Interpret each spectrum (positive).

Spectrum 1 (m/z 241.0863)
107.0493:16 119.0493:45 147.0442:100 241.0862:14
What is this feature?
The ion is C15H13O3+. Confidence 1.00. Retention 577 s.
Fragment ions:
m/z 107.0493 C7H7O+
m/z 119.0493 C8H7O+
m/z 147.0442 C9H7O2+ (loss of C6H6O)
m/z 241.0862 C15H13O3+ (precursor)

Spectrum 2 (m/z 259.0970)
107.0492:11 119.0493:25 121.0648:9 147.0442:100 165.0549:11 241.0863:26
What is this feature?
The ion is C15H15O4+. Confidence 1.00. Retention 578 s.
Fragment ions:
m/z 107.0492 C7H7O+
m/z 119.0493 C8H7O+
m/z 121.0648 C8H9O+
m/z 147.0442 C9H7O2+
m/z 165.0549 C9H9O3+ (loss of C6H6O)
m/z 241.0863 C15H13O3+ (loss of H2O)

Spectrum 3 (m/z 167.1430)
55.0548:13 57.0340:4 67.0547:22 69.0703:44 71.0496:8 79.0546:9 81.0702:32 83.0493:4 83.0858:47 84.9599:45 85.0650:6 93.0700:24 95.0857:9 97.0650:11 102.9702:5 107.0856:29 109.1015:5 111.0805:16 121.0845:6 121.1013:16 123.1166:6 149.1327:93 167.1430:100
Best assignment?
The ion is C11H19O+. Confidence 1.00. Retention 581 s.
Fragment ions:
m/z 55.0548 C4H7+
m/z 57.0340 C3H5O+
m/z 67.0547 C5H7+
m/z 69.0703 C5H9+ (loss of C6H10O)
m/z 71.0496 C4H7O+ (loss of C7H12)
m/z 79.0546 C6H7+ (loss of C5H12O)
m/z 81.0702 C6H9+ (loss of C5H10O)
m/z 83.0493 C5H7O+ (loss of C6H12)
m/z 83.0858 C6H11+ (loss of C5H8O)
m/z 85.0650 C5H9O+ (loss of C6H10)
m/z 93.0700 C7H9+ (loss of C4H10O)
m/z 95.0857 C7H11+ (loss of C4H8O)
m/z 97.0650 C6H9O+ (loss of C5H10)
m/z 107.0856 C8H11+ (loss of C3H8O)
m/z 109.1015 C8H13+ (loss of C3H6O)
m/z 111.0805 C7H11O+ (loss of C4H8)
m/z 121.1013 C9H13+ (loss of C2H6O)
m/z 123.1166 C9H15+ (loss of C2H4O)
m/z 149.1327 C11H17+ (loss of H2O)
m/z 167.1430 C11H19O+ (precursor)

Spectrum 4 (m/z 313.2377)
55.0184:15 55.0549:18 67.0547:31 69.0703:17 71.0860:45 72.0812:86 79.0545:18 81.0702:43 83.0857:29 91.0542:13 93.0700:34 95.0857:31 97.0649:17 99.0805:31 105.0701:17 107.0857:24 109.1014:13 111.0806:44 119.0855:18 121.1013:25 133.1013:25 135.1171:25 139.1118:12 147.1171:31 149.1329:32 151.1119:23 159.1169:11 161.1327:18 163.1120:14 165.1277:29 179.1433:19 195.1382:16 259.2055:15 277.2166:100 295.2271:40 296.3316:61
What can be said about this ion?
The ion is C18H33O4+. Confidence 1.00. Retention 582 s.
Fragment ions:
m/z 55.0184 C3H3O+
m/z 55.0549 C4H7+
m/z 67.0547 C5H7+
m/z 69.0703 C5H9+
m/z 71.0860 C5H11+
m/z 79.0545 C6H7+
m/z 81.0702 C6H9+
m/z 83.0857 C6H11+
m/z 91.0542 C7H7+
m/z 93.0700 C7H9+
m/z 95.0857 C7H11+
m/z 97.0649 C6H9O+
m/z 99.0805 C6H11O+
m/z 105.0701 C8H9+
m/z 107.0857 C8H11+
m/z 109.1014 C8H13+
m/z 111.0806 C7H11O+
m/z 119.0855 C9H11+
m/z 121.1013 C9H13+
m/z 133.1013 C10H13+
m/z 135.1171 C10H15+
m/z 139.1118 C9H15O+
m/z 147.1171 C11H15+
m/z 149.1329 C11H17+
m/z 151.1119 C10H15O+
m/z 159.1169 C12H15+
m/z 161.1327 C12H17+
m/z 163.1120 C11H15O+
m/z 165.1277 C11H17O+
m/z 179.1433 C12H19O+
m/z 195.1382 C12H19O2+
m/z 259.2055 C18H27O+ (loss of 3 H2O)
m/z 277.2166 C18H29O2+ (loss of 2 H2O)
m/z 295.2271 C18H31O3+ (loss of H2O)

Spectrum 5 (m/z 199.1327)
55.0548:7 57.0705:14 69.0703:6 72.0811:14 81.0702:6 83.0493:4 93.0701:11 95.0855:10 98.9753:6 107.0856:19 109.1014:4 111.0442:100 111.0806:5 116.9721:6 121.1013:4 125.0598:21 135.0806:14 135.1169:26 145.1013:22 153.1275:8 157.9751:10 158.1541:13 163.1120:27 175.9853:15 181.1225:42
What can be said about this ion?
The ion is C11H19O3+. Confidence 1.00. Retention 583 s.
Fragment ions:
m/z 55.0548 C4H7+
m/z 57.0705 C4H9+
m/z 69.0703 C5H9+
m/z 81.0702 C6H9+
m/z 83.0493 C5H7O+
m/z 93.0701 C7H9+
m/z 95.0855 C7H11+
m/z 107.0856 C8H11+ (loss of C3H8O3)
m/z 109.1014 C8H13+ (loss of C3H6O3)
m/z 111.0442 C6H7O2+ (loss of C5H12O)
m/z 111.0806 C7H11O+ (loss of C4H8O2)
m/z 121.1013 C9H13+ (loss of C2H6O3)
m/z 125.0598 C7H9O2+ (loss of C4H10O)
m/z 135.0806 C9H11O+ (loss of C2H8O2)
m/z 135.1169 C10H15+ (loss of CH2O2 + H2O)
m/z 145.1013 C11H13+ (loss of 3 H2O)
m/z 153.1275 C10H17O+ (loss of CH2O2)
m/z 163.1120 C11H15O+ (loss of 2 H2O)
m/z 181.1225 C11H17O2+ (loss of H2O)

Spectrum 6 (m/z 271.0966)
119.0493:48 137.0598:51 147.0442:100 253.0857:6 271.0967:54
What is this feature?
The ion is C16H15O4+. Confidence 1.00. Retention 584 s.
Fragment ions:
m/z 119.0493 C8H7O+
m/z 137.0598 C8H9O2+
m/z 147.0442 C9H7O2+
m/z 253.0857 C16H13O3+ (loss of H2O)
m/z 271.0967 C16H15O4+ (precursor)

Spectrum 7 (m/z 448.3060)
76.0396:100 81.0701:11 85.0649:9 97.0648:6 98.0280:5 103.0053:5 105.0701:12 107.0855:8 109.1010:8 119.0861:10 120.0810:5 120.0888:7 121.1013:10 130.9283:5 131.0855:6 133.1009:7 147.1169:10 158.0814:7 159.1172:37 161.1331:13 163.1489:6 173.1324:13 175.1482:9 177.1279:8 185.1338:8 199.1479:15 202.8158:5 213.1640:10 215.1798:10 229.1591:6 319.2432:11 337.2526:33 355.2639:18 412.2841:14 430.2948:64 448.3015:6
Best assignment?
The ion is C26H42NO5+. Confidence 1.00. Retention 586 s.
Fragment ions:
m/z 76.0396 C2H6NO2+
m/z 81.0701 C6H9+
m/z 85.0649 C5H9O+
m/z 97.0648 C6H9O+
m/z 105.0701 C8H9+
m/z 107.0855 C8H11+
m/z 109.1010 C8H13+
m/z 119.0861 C9H11+
m/z 120.0810 C8H10N+
m/z 121.1013 C9H13+
m/z 131.0855 C10H11+
m/z 133.1009 C10H13+
m/z 147.1169 C11H15+
m/z 158.0814 C7H12NO3+
m/z 159.1172 C12H15+
m/z 161.1331 C12H17+
m/z 163.1489 C12H19+
m/z 173.1324 C13H17+
m/z 175.1482 C13H19+
m/z 177.1279 C12H17O+
m/z 199.1479 C15H19+
m/z 213.1640 C16H21+
m/z 215.1798 C16H23+
m/z 229.1591 C16H21O+
m/z 319.2432 C24H31+
m/z 337.2526 C24H33O+
m/z 355.2639 C24H35O2+ (loss of C2H7NO3)
m/z 412.2841 C26H38NO3+ (loss of 2 H2O)
m/z 430.2948 C26H40NO4+ (loss of H2O)
m/z 448.3015 C26H42NO5+ (precursor)

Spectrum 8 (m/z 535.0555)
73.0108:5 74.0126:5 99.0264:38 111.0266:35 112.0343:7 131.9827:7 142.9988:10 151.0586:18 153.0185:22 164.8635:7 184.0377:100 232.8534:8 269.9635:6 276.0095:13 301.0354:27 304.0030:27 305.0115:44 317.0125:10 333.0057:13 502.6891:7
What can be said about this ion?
No annotation. Retention 592 s.

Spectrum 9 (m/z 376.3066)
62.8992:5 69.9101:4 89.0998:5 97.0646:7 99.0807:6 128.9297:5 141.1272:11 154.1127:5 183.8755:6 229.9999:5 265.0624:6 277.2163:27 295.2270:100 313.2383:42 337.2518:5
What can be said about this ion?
Likely formula C20H38O5 ([M+NH4]+, ion C20H42NO5+). Confidence 0.93. Retention 604 s.
Fragment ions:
m/z 97.0646 C6H9O+
m/z 99.0807 C6H11O+
m/z 141.1272 C9H17O+
m/z 277.2163 C18H29O2+ (loss of C2H13NO3)
m/z 295.2270 C18H31O3+ (loss of C2H11NO2)
m/z 313.2383 C18H33O4+ (loss of C2H9NO)

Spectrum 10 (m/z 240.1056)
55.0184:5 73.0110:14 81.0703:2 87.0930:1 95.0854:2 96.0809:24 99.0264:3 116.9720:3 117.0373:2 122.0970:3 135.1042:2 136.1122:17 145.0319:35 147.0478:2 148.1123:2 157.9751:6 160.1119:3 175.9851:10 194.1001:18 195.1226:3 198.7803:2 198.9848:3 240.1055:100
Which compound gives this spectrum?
The ion is C12H18NO2S+. Confidence 0.92. Retention 615 s.
Fragment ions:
m/z 55.0184 C3H3O+
m/z 73.0110 C3H5S+
m/z 81.0703 C6H9+
m/z 95.0854 C7H11+
m/z 96.0809 C6H10N+
m/z 99.0264 C5H7S+
m/z 117.0373 C5H9OS+
m/z 122.0970 C8H12N+
m/z 136.1122 C9H14N+
m/z 145.0319 C6H9O2S+ (loss of C6H9N)
m/z 147.0478 C6H11O2S+ (loss of C6H7N)
m/z 148.1123 C10H14N+ (loss of C2H4O2S)
m/z 160.1119 C11H14N+ (loss of CH4O2S)
m/z 194.1001 C11H16NS+ (loss of CH2O2)
m/z 240.1055 C12H18NO2S+ (precursor)

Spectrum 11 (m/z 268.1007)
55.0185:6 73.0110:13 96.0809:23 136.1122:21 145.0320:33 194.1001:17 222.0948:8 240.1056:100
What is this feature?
Formula C13H17NO3S ([M+H]+), rings plus double bonds: 6. No structure assigned. Retention 616 s.
Fragment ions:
m/z 55.0185 C3H3O+
m/z 73.0110 C3H5S+
m/z 96.0809 C6H10N+
m/z 136.1122 C9H14N+
m/z 145.0320 C6H9O2S+
m/z 194.1001 C11H16NS+ (loss of C2H2O3)
m/z 222.0948 C12H16NOS+ (loss of CH2O2)
m/z 240.1056 C12H18NO2S+ (loss of CO)

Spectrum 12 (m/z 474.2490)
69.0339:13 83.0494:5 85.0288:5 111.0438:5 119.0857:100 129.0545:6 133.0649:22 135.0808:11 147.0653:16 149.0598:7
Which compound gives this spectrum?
Unknown. Retention 624 s.

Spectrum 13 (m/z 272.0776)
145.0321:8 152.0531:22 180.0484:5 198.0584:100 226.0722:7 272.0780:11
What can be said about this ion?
Likely formula C12H17NO2S2 ([M+H]+, ion C12H18NO2S2+). Confidence 0.82. Retention 627 s.
Fragment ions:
m/z 145.0321 C6H9O2S+
m/z 152.0531 C8H10NS+
m/z 180.0484 C9H10NOS+ (loss of C3H8OS)
m/z 198.0584 C9H12NO2S+ (loss of C3H6S)
m/z 226.0722 C11H16NS2+ (loss of CH2O2)
m/z 272.0780 C12H18NO2S2+ (precursor)

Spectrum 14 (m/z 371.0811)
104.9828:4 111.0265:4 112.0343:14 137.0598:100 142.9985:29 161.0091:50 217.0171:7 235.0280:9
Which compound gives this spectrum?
Unassigned. Retention 628 s.

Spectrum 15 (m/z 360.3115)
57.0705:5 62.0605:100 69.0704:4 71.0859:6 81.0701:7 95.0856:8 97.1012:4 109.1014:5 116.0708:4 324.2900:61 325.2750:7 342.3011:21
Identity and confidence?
Likely formula C20H41NO4 ([M+H]+, ion C20H42NO4+). Confidence 0.99. Retention 646 s.
Structure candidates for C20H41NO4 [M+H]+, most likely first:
9,10-dihydroxy-N-(2-hydroxyethyl)octadecanamide, CCCCCCCCC(O)C(O)CCCCCCCC(=O)NCCO 0.11
other 0.89
Fragment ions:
m/z 57.0705 C4H9+
m/z 62.0605 C2H8NO+
m/z 69.0704 C5H9+
m/z 71.0859 C5H11+
m/z 81.0701 C6H9+
m/z 95.0856 C7H11+
m/z 97.1012 C7H13+
m/z 109.1014 C8H13+
m/z 116.0708 C5H10NO2+
m/z 324.2900 C20H38NO2+ (loss of 2 H2O)
m/z 325.2750 C20H37O3+ (loss of H2O + NH3)
m/z 342.3011 C20H40NO3+ (loss of H2O)

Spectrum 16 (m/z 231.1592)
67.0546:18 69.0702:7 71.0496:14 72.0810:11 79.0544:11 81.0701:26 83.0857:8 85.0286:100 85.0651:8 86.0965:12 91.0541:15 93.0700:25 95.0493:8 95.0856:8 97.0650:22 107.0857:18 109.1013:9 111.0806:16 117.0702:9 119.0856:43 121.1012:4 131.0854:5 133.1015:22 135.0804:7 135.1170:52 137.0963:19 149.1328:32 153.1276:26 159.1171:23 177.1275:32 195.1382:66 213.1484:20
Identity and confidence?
Level 4: C12H22O4 | [M+H]+. Retention 650 s.
Fragment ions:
m/z 67.0546 C5H7+
m/z 69.0702 C5H9+
m/z 71.0496 C4H7O+
m/z 79.0544 C6H7+
m/z 81.0701 C6H9+
m/z 83.0857 C6H11+
m/z 85.0286 C4H5O2+
m/z 85.0651 C5H9O+
m/z 91.0541 C7H7+
m/z 93.0700 C7H9+
m/z 95.0493 C6H7O+
m/z 95.0856 C7H11+
m/z 97.0650 C6H9O+
m/z 107.0857 C8H11+
m/z 109.1013 C8H13+
m/z 111.0806 C7H11O+
m/z 117.0702 C9H9+
m/z 119.0856 C9H11+
m/z 121.1012 C9H13+
m/z 131.0854 C10H11+
m/z 133.1015 C10H13+ (loss of C2H10O4)
m/z 135.0804 C9H11O+ (loss of C3H12O3)
m/z 135.1170 C10H15+ (loss of C2H8O4)
m/z 137.0963 C9H13O+ (loss of C3H10O3)
m/z 149.1328 C11H17+ (loss of CH6O4)
m/z 153.1276 C10H17O+ (loss of C2H6O3)
m/z 159.1171 C12H15+ (loss of H8O4)
m/z 177.1275 C12H17O+ (loss of 3 H2O)
m/z 195.1382 C12H19O2+ (loss of 2 H2O)
m/z 213.1484 C12H21O3+ (loss of H2O)

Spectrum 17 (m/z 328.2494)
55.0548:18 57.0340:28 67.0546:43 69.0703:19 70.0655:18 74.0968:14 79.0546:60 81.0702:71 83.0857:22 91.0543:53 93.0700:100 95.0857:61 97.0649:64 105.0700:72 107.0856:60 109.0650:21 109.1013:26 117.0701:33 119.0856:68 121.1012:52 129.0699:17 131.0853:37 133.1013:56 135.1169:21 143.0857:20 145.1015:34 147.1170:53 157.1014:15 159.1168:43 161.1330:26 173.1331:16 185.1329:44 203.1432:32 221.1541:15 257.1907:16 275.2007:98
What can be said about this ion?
Likely formula C18H30O4 ([M+NH4]+, ion C18H34NO4+). Confidence 0.94. Retention 659 s.
Fragment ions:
m/z 55.0548 C4H7+
m/z 57.0340 C3H5O+
m/z 67.0546 C5H7+
m/z 69.0703 C5H9+
m/z 79.0546 C6H7+
m/z 81.0702 C6H9+
m/z 83.0857 C6H11+
m/z 91.0543 C7H7+
m/z 93.0700 C7H9+
m/z 95.0857 C7H11+
m/z 97.0649 C6H9O+
m/z 105.0700 C8H9+
m/z 107.0856 C8H11+
m/z 109.0650 C7H9O+
m/z 109.1013 C8H13+
m/z 117.0701 C9H9+
m/z 119.0856 C9H11+
m/z 121.1012 C9H13+
m/z 129.0699 C10H9+
m/z 131.0853 C10H11+
m/z 133.1013 C10H13+
m/z 135.1169 C10H15+
m/z 143.0857 C11H11+
m/z 145.1015 C11H13+
m/z 147.1170 C11H15+
m/z 157.1014 C12H13+
m/z 159.1168 C12H15+
m/z 161.1330 C12H17+
m/z 173.1331 C13H17+
m/z 257.1907 C18H25O+ (loss of H9NO3)
m/z 275.2007 C18H27O2+ (loss of 2 H2O + NH3)

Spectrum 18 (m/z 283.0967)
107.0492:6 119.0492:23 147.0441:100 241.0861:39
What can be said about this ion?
The ion is C17H15O4+. Confidence 1.00. Retention 661 s.
Fragment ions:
m/z 107.0492 C7H7O+
m/z 119.0492 C8H7O+
m/z 147.0441 C9H7O2+
m/z 241.0861 C15H13O3+ (loss of C2H2O)

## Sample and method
Source given for the study: 818|Bacteroides thetaiotaomicron
Instrument: Q Exactive
Preparation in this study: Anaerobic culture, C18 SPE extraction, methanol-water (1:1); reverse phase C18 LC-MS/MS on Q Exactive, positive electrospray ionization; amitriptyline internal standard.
Sample metadata: extract: C18 SPE, methanol-water (1:1); method: C18 reverse phase, positive mode, Q Exactive; time: 72 h; medium: PSB; treatment: Onions extract
Dataset: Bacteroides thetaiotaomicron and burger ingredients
